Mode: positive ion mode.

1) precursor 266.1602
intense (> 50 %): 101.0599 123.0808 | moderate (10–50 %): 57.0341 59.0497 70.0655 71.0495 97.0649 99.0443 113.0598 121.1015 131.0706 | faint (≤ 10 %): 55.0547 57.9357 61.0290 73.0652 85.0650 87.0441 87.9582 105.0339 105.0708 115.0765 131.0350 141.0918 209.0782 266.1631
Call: Likely formula C11H20O6 ([M+NH4]+, ion C11H24NO6+). (p = 0.93). Eluted at 2.7 min.
Assigned peaks: m/z 55.0547 C4H7+; m/z 57.0341 C3H5O+; m/z 59.0497 C3H7O+; m/z 61.0290 C2H5O2+; m/z 71.0495 C4H7O+; m/z 73.0652 C4H9O+; m/z 85.0650 C5H9O+; m/z 87.0441 C4H7O2+; m/z 97.0649 C6H9O+; m/z 99.0443 C5H7O2+; m/z 101.0599 C5H9O2+; m/z 105.0339 C7H5O+; m/z 105.0708 C8H9+; m/z 113.0598 C6H9O2+; m/z 115.0765 C6H11O2+; m/z 121.1015 C9H13+; m/z 123.0808 C8H11O+; m/z 131.0350 C5H7O4+; m/z 131.0706 C6H11O3+; m/z 141.0918 C8H13O2+; m/z 266.1631 C11H24NO6+ precursor

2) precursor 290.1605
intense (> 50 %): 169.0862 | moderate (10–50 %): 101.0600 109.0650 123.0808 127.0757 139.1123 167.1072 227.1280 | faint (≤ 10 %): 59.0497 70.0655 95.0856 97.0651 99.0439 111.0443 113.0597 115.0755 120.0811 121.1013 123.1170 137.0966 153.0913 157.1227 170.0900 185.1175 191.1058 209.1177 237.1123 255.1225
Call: Likely formula C13H20O6 ([M+NH4]+, ion C13H24NO6+). (p = 0.90). Eluted at 2.7 min.
Assigned peaks: m/z 95.0856 C7H11+; m/z 97.0651 C6H9O+; m/z 99.0439 C5H7O2+; m/z 101.0600 C5H9O2+; m/z 109.0650 C7H9O+; m/z 111.0443 C6H7O2+; m/z 115.0755 C6H11O2+; m/z 121.1013 C9H13+; m/z 123.0808 C8H11O+; m/z 123.1170 C9H15+; m/z 127.0757 C7H11O2+; m/z 139.1123 C9H15O+; m/z 153.0913 C9H13O2+; m/z 157.1227 C9H17O2+; m/z 167.1072 C10H15O2+; m/z 169.0862 C9H13O3+; m/z 185.1175 C10H17O3+; m/z 209.1177 C12H17O3+ (loss of CH7NO3); m/z 227.1280 C12H19O4+ (loss of CH5NO2); m/z 237.1123 C13H17O4+ (loss of 2 H2O + NH3); m/z 255.1225 C13H19O5+ (loss of H2O + NH3)
Possible structures for C13H20O6 [M+NH4]+ (probability): 5% 6,8-dioxotridecanedioic acid, O=C(O)CCCCC(=O)CC(=O)CCCCC(=O)O; 3% CCC1CC(=O)OC(C)CC(=O)OC(C)CC(=O)O1; 3% CC(C)(CC(=O)CC(=O)CC(C)(C)C(=O)O)C(=O)O (in silico); 89% not listed

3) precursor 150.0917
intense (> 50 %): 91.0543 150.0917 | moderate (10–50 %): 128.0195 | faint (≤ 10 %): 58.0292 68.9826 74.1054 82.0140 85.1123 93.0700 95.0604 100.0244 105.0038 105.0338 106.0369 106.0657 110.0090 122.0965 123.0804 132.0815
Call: Ion formula C9H12NO+; adduct and structure open. Class: Benzene and substituted derivatives. (p = 0.97). Eluted at 2.3 min.
Assigned peaks: m/z 91.0543 C7H7+ (loss of C2H5NO); m/z 105.0338 C7H5O+ (loss of C2H7N); m/z 106.0657 C7H8N+ (loss of C2H4O); m/z 123.0804 C8H11O+ (loss of HCN); m/z 150.0917 C9H12NO+ precursor

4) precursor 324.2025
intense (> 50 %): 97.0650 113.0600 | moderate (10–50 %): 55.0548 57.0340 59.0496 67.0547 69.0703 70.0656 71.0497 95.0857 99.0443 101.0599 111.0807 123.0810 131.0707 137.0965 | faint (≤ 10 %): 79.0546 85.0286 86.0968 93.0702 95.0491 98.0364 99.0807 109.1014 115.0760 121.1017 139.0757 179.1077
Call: Ion formula C14H30NO7+; adduct and structure open. (p = 0.98). Eluted at 2.8 min.
Assigned peaks: m/z 55.0548 C4H7+; m/z 57.0340 C3H5O+; m/z 59.0496 C3H7O+; m/z 67.0547 C5H7+; m/z 69.0703 C5H9+; m/z 71.0497 C4H7O+; m/z 79.0546 C6H7+; m/z 85.0286 C4H5O2+; m/z 93.0702 C7H9+; m/z 95.0491 C6H7O+; m/z 95.0857 C7H11+; m/z 97.0650 C6H9O+; m/z 99.0443 C5H7O2+; m/z 99.0807 C6H11O+; m/z 101.0599 C5H9O2+; m/z 109.1014 C8H13+; m/z 111.0807 C7H11O+; m/z 113.0600 C6H9O2+; m/z 115.0760 C6H11O2+; m/z 121.1017 C9H13+; m/z 123.0810 C8H11O+; m/z 131.0707 C6H11O3+; m/z 137.0965 C9H13O+; m/z 139.0757 C8H11O2+; m/z 179.1077 C11H15O2+

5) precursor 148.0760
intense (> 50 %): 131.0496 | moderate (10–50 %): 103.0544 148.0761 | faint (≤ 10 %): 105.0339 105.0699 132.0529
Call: Ion formula C9H10NO+; adduct and structure open. Class: Cinnamic acids and derivatives. (p = 1.00). Eluted at 2.8 min.
Assigned peaks: m/z 103.0544 C8H7+ (loss of CH3NO); m/z 105.0339 C7H5O+ (loss of C2H5N); m/z 105.0699 C8H9+ (loss of HNCO); m/z 131.0496 C9H7O+ (loss of NH3); m/z 148.0761 C9H10NO+ precursor

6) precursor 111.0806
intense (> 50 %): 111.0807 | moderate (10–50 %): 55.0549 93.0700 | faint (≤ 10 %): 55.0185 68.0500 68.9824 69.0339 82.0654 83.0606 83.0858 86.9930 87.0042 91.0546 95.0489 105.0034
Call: Ion formula C7H11O+; adduct and structure open. (p = 0.99). Eluted at 2.7 min.
Assigned peaks: m/z 55.0185 C3H3O+ (loss of C4H8); m/z 55.0549 C4H7+ (loss of C3H4O); m/z 69.0339 C4H5O+ (loss of C3H6); m/z 83.0858 C6H11+ (loss of CO); m/z 93.0700 C7H9+ (loss of H2O); m/z 95.0489 C6H7O+ (loss of CH4); m/z 111.0807 C7H11O+ precursor

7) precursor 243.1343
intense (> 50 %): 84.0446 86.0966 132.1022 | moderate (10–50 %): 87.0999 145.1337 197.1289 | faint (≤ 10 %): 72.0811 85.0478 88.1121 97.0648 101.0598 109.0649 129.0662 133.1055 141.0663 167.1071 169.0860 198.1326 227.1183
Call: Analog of Pyroglutamylvaline (CC(C)C(NC(=O)C1CCC(=O)N1)C(=O)O); mass difference +14.0157, +CH2. Likely C11H18N2O4, observed as [M+H]+. The formula is firmer than the structure. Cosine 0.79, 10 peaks. Eluted at 2.3 min.
Assigned peaks: m/z 72.0811 C4H10N+; m/z 84.0446 C4H6NO+; m/z 86.0966 C5H12N+; m/z 129.0662 C5H9N2O2+; m/z 132.1022 C6H14NO2+; m/z 197.1289 C10H17N2O2+ (loss of CH2O2)

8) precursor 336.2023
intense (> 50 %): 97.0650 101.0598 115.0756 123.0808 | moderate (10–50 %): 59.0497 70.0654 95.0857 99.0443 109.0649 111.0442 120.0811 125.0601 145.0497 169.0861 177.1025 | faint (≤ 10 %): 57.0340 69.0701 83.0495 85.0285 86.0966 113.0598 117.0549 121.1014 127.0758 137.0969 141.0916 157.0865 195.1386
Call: Ion formula C15H30NO7+; adduct and structure open. (p = 0.98). Eluted at 2.8 min.
Assigned peaks: m/z 57.0340 C3H5O+; m/z 59.0497 C3H7O+; m/z 69.0701 C5H9+; m/z 83.0495 C5H7O+; m/z 85.0285 C4H5O2+; m/z 95.0857 C7H11+; m/z 97.0650 C6H9O+; m/z 99.0443 C5H7O2+; m/z 101.0598 C5H9O2+; m/z 109.0649 C7H9O+; m/z 111.0442 C6H7O2+; m/z 113.0598 C6H9O2+; m/z 115.0756 C6H11O2+; m/z 117.0549 C5H9O3+; m/z 121.1014 C9H13+; m/z 123.0808 C8H11O+; m/z 125.0601 C7H9O2+; m/z 127.0758 C7H11O2+; m/z 137.0969 C9H13O+; m/z 141.0916 C8H13O2+; m/z 145.0497 C6H9O4+; m/z 157.0865 C8H13O3+; m/z 169.0861 C9H13O3+; m/z 195.1386 C12H19O2+

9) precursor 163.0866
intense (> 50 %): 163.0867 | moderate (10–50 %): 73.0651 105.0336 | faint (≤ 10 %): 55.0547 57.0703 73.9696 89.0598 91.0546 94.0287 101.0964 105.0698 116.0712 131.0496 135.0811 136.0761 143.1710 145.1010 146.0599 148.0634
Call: Likely formula C9H10N2O ([M+H]+, ion C9H11N2O+). (p = 0.82). Eluted at 2.7 min.
Assigned peaks: m/z 55.0547 C4H7+; m/z 94.0287 C5H4NO+ (loss of C4H7N); m/z 105.0336 C7H5O+ (loss of C2H6N2); m/z 105.0698 C8H9+ (loss of CH2N2O); m/z 136.0761 C8H10NO+ (loss of HCN); m/z 146.0599 C9H8NO+ (loss of NH3); m/z 148.0634 C8H8N2O+•; m/z 163.0867 C9H11N2O+ precursor

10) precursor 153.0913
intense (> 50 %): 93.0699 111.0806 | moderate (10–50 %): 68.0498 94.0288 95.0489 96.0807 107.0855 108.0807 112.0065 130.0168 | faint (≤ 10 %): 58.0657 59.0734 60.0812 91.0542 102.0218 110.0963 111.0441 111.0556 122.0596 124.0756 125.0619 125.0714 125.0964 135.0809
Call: Ion formula C9H13O2+; adduct and structure open. (p = 0.99). Eluted at 2.6 min.
Assigned peaks: m/z 91.0542 C7H7+ (loss of C2H6O2); m/z 93.0699 C7H9+ (loss of C2H4O2); m/z 95.0489 C6H7O+ (loss of C3H6O); m/z 107.0855 C8H11+ (loss of CH2O2); m/z 111.0441 C6H7O2+ (loss of C3H6); m/z 111.0806 C7H11O+ (loss of C2H2O); m/z 125.0964 C8H13O+ (loss of CO); m/z 135.0809 C9H11O+ (loss of H2O)

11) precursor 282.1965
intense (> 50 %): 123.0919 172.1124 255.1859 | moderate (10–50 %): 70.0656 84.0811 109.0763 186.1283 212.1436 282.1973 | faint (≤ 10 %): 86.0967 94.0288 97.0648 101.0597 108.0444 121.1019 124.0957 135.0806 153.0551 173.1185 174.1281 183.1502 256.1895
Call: Ion formula C18H24N3+; adduct and structure open. (p = 0.96). Eluted at 2.9 min.
Assigned peaks: m/z 70.0656 C4H8N+; m/z 84.0811 C5H10N+; m/z 86.0967 C5H12N+; m/z 109.0763 C6H9N2+; m/z 123.0919 C7H11N2+; m/z 172.1124 C12H14N+; m/z 186.1283 C13H16N+ (loss of C5H8N2); m/z 212.1436 C15H18N+ (loss of C3H6N2); m/z 255.1859 C17H23N2+ (loss of HCN); m/z 282.1973 C18H24N3+ precursor

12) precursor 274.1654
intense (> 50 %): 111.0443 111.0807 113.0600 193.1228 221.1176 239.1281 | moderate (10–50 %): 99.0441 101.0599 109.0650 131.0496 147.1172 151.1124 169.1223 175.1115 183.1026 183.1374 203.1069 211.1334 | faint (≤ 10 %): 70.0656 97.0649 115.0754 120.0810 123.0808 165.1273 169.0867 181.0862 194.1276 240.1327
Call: Ion formula C13H24NO5+; adduct and structure open. (p = 1.00). Eluted at 2.8 min.
Assigned peaks: m/z 97.0649 C6H9O+; m/z 99.0441 C5H7O2+; m/z 101.0599 C5H9O2+; m/z 109.0650 C7H9O+; m/z 111.0443 C6H7O2+; m/z 111.0807 C7H11O+; m/z 113.0600 C6H9O2+; m/z 115.0754 C6H11O2+; m/z 123.0808 C8H11O+; m/z 131.0496 C9H7O+; m/z 147.1172 C11H15+; m/z 151.1124 C10H15O+; m/z 165.1273 C11H17O+; m/z 169.0867 C9H13O3+; m/z 169.1223 C10H17O2+; m/z 175.1115 C12H15O+ (loss of CH9NO4); m/z 181.0862 C10H13O3+ (loss of C3H11NO2); m/z 183.1026 C10H15O3+ (loss of C3H9NO2); m/z 183.1374 C11H19O2+ (loss of C2H5NO3); m/z 193.1228 C12H17O2+ (loss of CH7NO3); m/z 203.1069 C13H15O2+ (loss of H9NO3); m/z 211.1334 C12H19O3+ (loss of CH5NO2); m/z 221.1176 C13H17O3+ (loss of 2 H2O + NH3); m/z 239.1281 C13H19O4+ (loss of H2O + NH3)

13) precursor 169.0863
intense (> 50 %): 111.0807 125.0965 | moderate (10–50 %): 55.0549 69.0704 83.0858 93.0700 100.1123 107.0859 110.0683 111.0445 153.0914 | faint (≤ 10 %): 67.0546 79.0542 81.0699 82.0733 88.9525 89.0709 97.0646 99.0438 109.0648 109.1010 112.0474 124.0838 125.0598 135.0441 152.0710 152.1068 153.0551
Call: Ion formula C9H13O3+; adduct and structure open. (p = 0.99). Eluted at 2.2 min.
Assigned peaks: m/z 55.0549 C4H7+; m/z 69.0704 C5H9+; m/z 79.0542 C6H7+ (loss of C3H6O3); m/z 81.0699 C6H9+ (loss of C3H4O3); m/z 83.0858 C6H11+ (loss of C3H2O3); m/z 93.0700 C7H9+ (loss of C2H4O3); m/z 97.0646 C6H9O+ (loss of C3H4O2); m/z 99.0438 C5H7O2+ (loss of C4H6O); m/z 107.0859 C8H11+ (loss of CH2O3); m/z 109.0648 C7H9O+ (loss of C2H4O2); m/z 111.0445 C6H7O2+ (loss of C3H6O); m/z 111.0807 C7H11O+ (loss of C2H2O2); m/z 125.0598 C7H9O2+ (loss of C2H4O); m/z 125.0965 C8H13O+ (loss of CO2); m/z 135.0441 C8H7O2+ (loss of CH6O)

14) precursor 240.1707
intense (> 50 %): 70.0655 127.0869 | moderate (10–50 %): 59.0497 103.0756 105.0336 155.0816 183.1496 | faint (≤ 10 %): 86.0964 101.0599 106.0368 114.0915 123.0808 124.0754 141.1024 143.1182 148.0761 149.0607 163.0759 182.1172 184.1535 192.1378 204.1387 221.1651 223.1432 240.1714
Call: Ion formula C12H22N3O2+; adduct and structure open. Class: Carboxylic acids and derivatives. (p = 0.99). Eluted at 2.3 min.
Assigned peaks: m/z 59.0497 C3H7O+; m/z 70.0655 C4H8N+; m/z 86.0964 C5H12N+; m/z 101.0599 C5H9O2+; m/z 103.0756 C5H11O2+; m/z 105.0336 C7H5O+; m/z 127.0869 C6H11N2O+; m/z 143.1182 C7H15N2O+ (loss of C5H7NO); m/z 155.0816 C7H11N2O2+ (loss of C5H11N); m/z 183.1496 C10H19N2O+ (loss of C2H3NO); m/z 240.1714 C12H22N3O2+ precursor

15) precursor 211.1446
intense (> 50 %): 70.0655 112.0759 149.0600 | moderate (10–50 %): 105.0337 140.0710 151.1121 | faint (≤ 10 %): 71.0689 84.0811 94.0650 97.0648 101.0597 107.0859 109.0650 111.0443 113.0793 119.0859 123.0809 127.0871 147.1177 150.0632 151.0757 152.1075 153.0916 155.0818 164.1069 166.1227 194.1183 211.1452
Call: Likely formula C11H18N2O2 ([M+H]+, ion C11H19N2O2+). Class: Carboxylic acids and derivatives. (p = 0.97). Eluted at 2.6 min.
Assigned peaks: m/z 70.0655 C4H8N+; m/z 84.0811 C5H10N+; m/z 105.0337 C7H5O+; m/z 109.0650 C7H9O+; m/z 112.0759 C6H10NO+ (loss of C5H9NO); m/z 123.0809 C8H11O+ (loss of C3H8N2O); m/z 127.0871 C6H11N2O+ (loss of C5H8O); m/z 140.0710 C7H10NO2+ (loss of C4H9N); m/z 151.0757 C9H11O2+ (loss of C2H8N2); m/z 151.1121 C10H15O+ (loss of CH4N2O); m/z 166.1227 C10H16NO+ (loss of CH3NO); m/z 194.1183 C11H16NO2+ (loss of NH3); m/z 211.1452 C11H19N2O2+ precursor

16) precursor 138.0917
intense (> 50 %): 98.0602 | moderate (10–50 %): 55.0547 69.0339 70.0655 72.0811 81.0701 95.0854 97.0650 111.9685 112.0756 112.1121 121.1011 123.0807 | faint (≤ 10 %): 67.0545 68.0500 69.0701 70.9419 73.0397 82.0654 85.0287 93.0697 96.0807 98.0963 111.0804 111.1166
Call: Ion formula C8H12NO+; adduct and structure open. (p = 0.97). Eluted at 2.5 min.
Assigned peaks: m/z 55.0547 C4H7+ (loss of C4H5NO); m/z 67.0545 C5H7+ (loss of C3H5NO); m/z 68.0500 C4H6N+ (loss of C4H6O); m/z 69.0339 C4H5O+ (loss of C4H7N); m/z 69.0701 C5H9+ (loss of C3H3NO); m/z 70.0655 C4H8N+ (loss of C4H4O); m/z 72.0811 C4H10N+ (loss of C4H2O); m/z 81.0701 C6H9+ (loss of C2H3NO); m/z 82.0654 C5H8N+ (loss of C3H4O); m/z 93.0697 C7H9+ (loss of CH3NO); m/z 95.0854 C7H11+ (loss of HNCO); m/z 96.0807 C6H10N+ (loss of C2H2O); m/z 97.0650 C6H9O+ (loss of C2H3N); m/z 98.0602 C5H8NO+ (loss of C3H4); m/z 111.0804 C7H11O+ (loss of HCN); m/z 112.0756 C6H10NO+ (loss of C2H2)

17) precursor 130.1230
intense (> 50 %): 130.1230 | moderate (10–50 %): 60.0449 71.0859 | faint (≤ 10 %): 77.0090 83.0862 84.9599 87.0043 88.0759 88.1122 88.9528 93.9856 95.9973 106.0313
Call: Likely formula C7H15NO ([M+H]+, ion C7H16NO+). (p = 0.96). Eluted at 2.7 min.
Assigned peaks: m/z 60.0449 C2H6NO+ (loss of C5H10); m/z 71.0859 C5H11+ (loss of C2H5NO); m/z 88.0759 C4H10NO+ (loss of C3H6); m/z 88.1122 C5H14N+ (loss of C2H2O); m/z 130.1230 C7H16NO+ precursor
Possible structures for C7H15NO [M+H]+ (probability): 7% N-pentylacetamide, CCCCCNC(C)=O; 4% N-(3-Methylbutyl)acetamide, CC(=O)NCCC(C)C; 89% not listed

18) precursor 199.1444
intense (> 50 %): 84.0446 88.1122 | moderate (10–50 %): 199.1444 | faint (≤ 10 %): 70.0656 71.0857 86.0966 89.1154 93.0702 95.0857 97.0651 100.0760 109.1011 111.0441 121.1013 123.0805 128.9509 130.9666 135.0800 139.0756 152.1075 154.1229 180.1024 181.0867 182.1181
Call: Ion formula C10H19N2O2+; adduct and structure open. Class: Carboxylic acids and derivatives. (p = 0.99). Eluted at 2.6 min.
Assigned peaks: m/z 84.0446 C4H6NO+; m/z 86.0966 C5H12N+; m/z 88.1122 C5H14N+; m/z 123.0805 C8H11O+ (loss of C2H8N2O); m/z 154.1229 C9H16NO+ (loss of CH3NO); m/z 199.1444 C10H19N2O2+ precursor

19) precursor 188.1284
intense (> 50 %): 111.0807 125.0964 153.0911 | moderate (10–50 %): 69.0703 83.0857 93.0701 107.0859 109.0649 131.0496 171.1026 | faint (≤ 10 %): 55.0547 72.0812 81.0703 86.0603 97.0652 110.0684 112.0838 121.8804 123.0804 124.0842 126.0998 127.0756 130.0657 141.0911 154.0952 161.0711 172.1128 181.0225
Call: Likely formula C9H14O3 ([M+NH4]+, ion C9H18NO3+). Class: Lactones. (p = 0.93). Eluted at 2.6 min.
Assigned peaks: m/z 55.0547 C4H7+; m/z 69.0703 C5H9+; m/z 83.0857 C6H11+; m/z 93.0701 C7H9+ (loss of C2H9NO3); m/z 107.0859 C8H11+ (loss of CH7NO3); m/z 109.0649 C7H9O+ (loss of C2H9NO2); m/z 111.0807 C7H11O+ (loss of C2H7NO2); m/z 125.0964 C8H13O+ (loss of CH5NO2); m/z 153.0911 C9H13O2+ (loss of H2O + NH3); m/z 171.1026 C9H15O3+ (loss of NH3)
Possible structures for C9H14O3 [M+NH4]+ (probability): 6% 5-acetyl-4,4,5-trimethyloxolan-2-one, CC(=O)C1(C)OC(=O)CC1(C)C; 4% 7-acetyl-7-methyloxepan-2-one, CC(=O)C1(C)CCCCC(=O)O1; 90% not listed

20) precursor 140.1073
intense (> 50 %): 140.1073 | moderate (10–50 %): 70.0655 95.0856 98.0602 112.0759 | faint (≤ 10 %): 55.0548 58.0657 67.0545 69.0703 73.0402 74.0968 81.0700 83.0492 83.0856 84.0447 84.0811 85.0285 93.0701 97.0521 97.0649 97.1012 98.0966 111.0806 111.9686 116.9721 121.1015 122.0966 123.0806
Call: Ion formula C8H14NO+; adduct and structure open. (p = 1.00). Eluted at 2.9 min.
Assigned peaks: m/z 55.0548 C4H7+ (loss of C4H7NO); m/z 58.0657 C3H8N+ (loss of C5H6O); m/z 67.0545 C5H7+ (loss of C3H7NO); m/z 69.0703 C5H9+ (loss of C3H5NO); m/z 70.0655 C4H8N+ (loss of C4H6O); m/z 74.0968 C4H12N+ (loss of C4H2O); m/z 81.0700 C6H9+ (loss of C2H5NO); m/z 83.0492 C5H7O+ (loss of C3H7N); m/z 83.0856 C6H11+ (loss of C2H3NO); m/z 84.0447 C4H6NO+ (loss of C4H8); m/z 84.0811 C5H10N+ (loss of C3H4O); m/z 93.0701 C7H9+ (loss of CH5NO); m/z 95.0856 C7H11+ (loss of CH3NO); m/z 97.0649 C6H9O+ (loss of C2H5N); m/z 97.1012 C7H13+ (loss of HNCO); m/z 98.0602 C5H8NO+ (loss of C3H6); m/z 98.0966 C6H12N+ (loss of C2H2O); m/z 111.0806 C7H11O+ (loss of CH3N); m/z 112.0759 C6H10NO+ (loss of C2H4); m/z 122.0966 C8H12N+ (loss of H2O); m/z 123.0806 C8H11O+ (loss of NH3); m/z 140.1073 C8H14NO+ precursor

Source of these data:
Sample origin: Homo sapiens
Mass spectrometer: Q Exactive
Material: tooth crown (enamel and dentin)
Method: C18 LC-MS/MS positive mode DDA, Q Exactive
Treatment: hydrogen peroxide bleaching
Title: phase 3 300 human teeth samples
